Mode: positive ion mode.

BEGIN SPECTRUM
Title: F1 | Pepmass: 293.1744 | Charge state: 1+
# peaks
    261.1486 96.1% C16H21O3+ (CH4O lost)
    233.1536 82.9% C15H21O2+ (C2H4O2 lost)
    191.1068 24.0% C12H15O2+ (C5H10O2 lost)
    159.1175 13.3%
    145.1011 13.6%
    129.0548 100.0% C6H9O3+ (C11H16O lost)
    119.0856 16.0% C9H11+ (C8H14O4 lost)
    109.1017 17.0% C8H13+ (C9H12O4 lost)
    101.0601 92.8% C5H9O2+ (C12H16O2 lost)
    95.0860 14.7% C7H11+ (C10H14O4 lost)
END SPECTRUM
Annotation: C17H25O4+; most likely C17H24O4 as [M+H]+. No structure assigned. tR 10.6 min.
Candidates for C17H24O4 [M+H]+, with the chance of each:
- 11% COC(=O)CCCC(=O)c1cc(C(C)C)c(OC)cc1C
- 6% methyl 5-(4-ethoxy-2,3,6-trimethylphenyl)-5-oxopentanoate, CCOc1cc(C)c(C(=O)CCCC(=O)OC)c(C)c1C
- 83% not listed

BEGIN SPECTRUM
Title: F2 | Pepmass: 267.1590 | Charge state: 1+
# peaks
    267.1588 23.5% C15H23O4+ (precursor)
    239.1633 13.8%
    207.1743 29.0%
    179.1431 100.0% C12H19O+ (C3H4O3 lost)
    137.1327 5.5% C10H17+ (C5H6O4 lost)
    123.0806 6.9% C8H11O+ (C7H12O3 lost)
    109.1015 5.8% C8H13+ (C7H10O4 lost)
    109.0651 6.6% C7H9O+ (C8H14O3 lost)
    95.0861 10.2% C7H11+ (C8H12O4 lost)
    81.0705 5.9% C6H9+ (C9H14O4 lost)
END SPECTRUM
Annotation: Ion formula C15H23O4+; adduct and structure open. tR 10.6 min.

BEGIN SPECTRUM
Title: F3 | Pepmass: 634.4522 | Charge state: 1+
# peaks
    429.2480 15.5%
    415.2350 15.7%
    291.2321 44.2% C19H31O2+
    247.2059 23.3% C17H27O+
    177.1122 18.3% C8H17O4+
    133.0861 73.2%
    121.0650 23.2% C8H9O+
    89.0603 100.0% C4H9O2+
    87.0447 15.5% C4H7O2+
    85.1018 19.3% C6H13+
END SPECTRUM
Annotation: [M+NH4]+ of C33H60O10. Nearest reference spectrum Nonoxynol-9, CCCCCCCCCc1ccc(OCCOCCOCCOCCOCCOCCOCCOCCOCCO)cc1; the fit is partial, so an isomer is as likely. Class: Benzenoids > Phenol ethers. tR 10.6 min.

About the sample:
Source given for the study: environmental samples
Mass spectrometer: Q Exactive
Preparation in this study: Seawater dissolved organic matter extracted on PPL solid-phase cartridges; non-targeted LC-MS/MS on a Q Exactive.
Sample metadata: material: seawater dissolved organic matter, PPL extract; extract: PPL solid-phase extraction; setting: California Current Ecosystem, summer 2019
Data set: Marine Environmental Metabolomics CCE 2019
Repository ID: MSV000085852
